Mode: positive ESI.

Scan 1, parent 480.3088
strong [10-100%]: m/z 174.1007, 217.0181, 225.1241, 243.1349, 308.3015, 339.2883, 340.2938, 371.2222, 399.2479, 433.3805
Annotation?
Main product ions: 339.2883 C21H39O3+, 243.1349 C9H24O5P+, 225.1241 C9H22O4P+. Level 3: LPE 18:1 | C23H46NO7P | [M+H]+. Double-bond position and branching are not determined. Eluted at 394 s.

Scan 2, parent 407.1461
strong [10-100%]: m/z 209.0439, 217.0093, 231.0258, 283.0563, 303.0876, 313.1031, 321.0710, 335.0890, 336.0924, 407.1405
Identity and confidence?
Fragments: 335.0890 C18H16NaO5+, 313.1031 C16H18NaO5+, 283.0563 C14H12NaO5+, 231.0258 C10H8NaO5+, 209.0439 C10H9O5+. Ion formula C22H24NaO6+; adduct and structure open. Eluted at 358 s.

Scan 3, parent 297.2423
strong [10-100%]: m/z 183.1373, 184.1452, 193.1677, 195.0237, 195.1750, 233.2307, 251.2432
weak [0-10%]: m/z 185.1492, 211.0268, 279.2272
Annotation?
Assigned ions: 195.1750 C13H23O+, 183.1373 C11H19O2+. Ion formula C18H33O3+; adduct and structure open. Eluted at 427 s.

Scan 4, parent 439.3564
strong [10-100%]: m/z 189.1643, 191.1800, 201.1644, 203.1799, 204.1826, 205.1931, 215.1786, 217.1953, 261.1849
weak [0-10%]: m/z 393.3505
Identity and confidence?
Fragment formulas: 203.1799 C15H23+, 201.1644 C15H21+, 191.1800 C14H23+, 189.1643 C14H21+. Ion formula C30H47O2+; adduct and structure open. Likely class: Prenol lipids. Eluted at 472 s.

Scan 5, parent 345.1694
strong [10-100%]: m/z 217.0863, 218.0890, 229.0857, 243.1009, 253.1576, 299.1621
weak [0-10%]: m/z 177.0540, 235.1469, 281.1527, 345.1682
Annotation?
Peaks explained: 243.1009 C15H15O3+, 217.0863 C13H13O3+. Ion formula C20H25O5+; adduct and structure open. Likely class: Prenol lipids. Eluted at 291 s.

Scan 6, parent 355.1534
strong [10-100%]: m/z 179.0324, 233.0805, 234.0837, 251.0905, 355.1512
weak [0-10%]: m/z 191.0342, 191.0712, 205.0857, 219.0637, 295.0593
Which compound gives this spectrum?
Fragments: 251.0905 C13H15O5+, 233.0805 C13H13O4+, 205.0857 C12H13O3+, 191.0342 C10H7O4+. Likely formula C21H22O5 ([M+H]+, ion C21H23O5+). Eluted at 370 s.

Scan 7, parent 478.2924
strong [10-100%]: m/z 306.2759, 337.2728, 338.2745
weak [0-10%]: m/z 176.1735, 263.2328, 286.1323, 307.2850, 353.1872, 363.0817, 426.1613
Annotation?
LPE 18:2, C23H44NO7P, [M+H]+; lysophosphatidylethanolamine by its class-specific fragments. Double-bond position and branching are not determined. Eluted at 379 s.

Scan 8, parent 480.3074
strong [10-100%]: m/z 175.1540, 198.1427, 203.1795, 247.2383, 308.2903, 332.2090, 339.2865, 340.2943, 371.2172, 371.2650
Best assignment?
Assigned ions: 371.2172 C16H36O7P+, 203.1795 C15H23+. [M+H]+ of LPE 18:1, C23H46NO7P (rule-based lipid annotation). Eluted at 401 s.

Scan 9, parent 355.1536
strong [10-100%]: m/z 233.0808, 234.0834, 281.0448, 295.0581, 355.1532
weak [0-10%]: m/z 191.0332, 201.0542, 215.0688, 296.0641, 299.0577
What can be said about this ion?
Assigned ions: 233.0808 C13H13O4+, 201.0542 C12H9O3+. Likely formula C21H22O5 ([M+H]+, ion C21H23O5+). Eluted at 367 s.

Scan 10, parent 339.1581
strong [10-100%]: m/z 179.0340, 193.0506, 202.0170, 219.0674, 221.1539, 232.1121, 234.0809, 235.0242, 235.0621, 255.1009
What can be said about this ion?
Unassigned. Eluted at 341 s.

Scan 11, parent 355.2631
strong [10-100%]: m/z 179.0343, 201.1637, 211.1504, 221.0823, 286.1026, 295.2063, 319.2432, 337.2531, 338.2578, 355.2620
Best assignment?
Peaks explained: 337.2531 C24H33O+, 319.2432 C24H31+, 295.2063 C21H27O+, 201.1637 C15H21+. Ion formula C24H35O2+; adduct and structure open. Eluted at 312 s.

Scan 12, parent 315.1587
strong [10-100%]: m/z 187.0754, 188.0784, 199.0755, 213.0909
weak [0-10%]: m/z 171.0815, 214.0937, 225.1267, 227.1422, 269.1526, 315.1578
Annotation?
Peaks explained: 213.0909 C14H13O2+, 199.0755 C13H11O2+, 187.0754 C12H11O2+. Ion formula C19H23O4+; adduct and structure open. Likely class: Prenol lipids. Eluted at 298 s.

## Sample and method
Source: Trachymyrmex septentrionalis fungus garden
Mass spectrometer: maXis
Extract: dichloromethane/methanol
Method: C18 reversed phase, ESI, maXis Q-TOF
Material: fungus garden
Study: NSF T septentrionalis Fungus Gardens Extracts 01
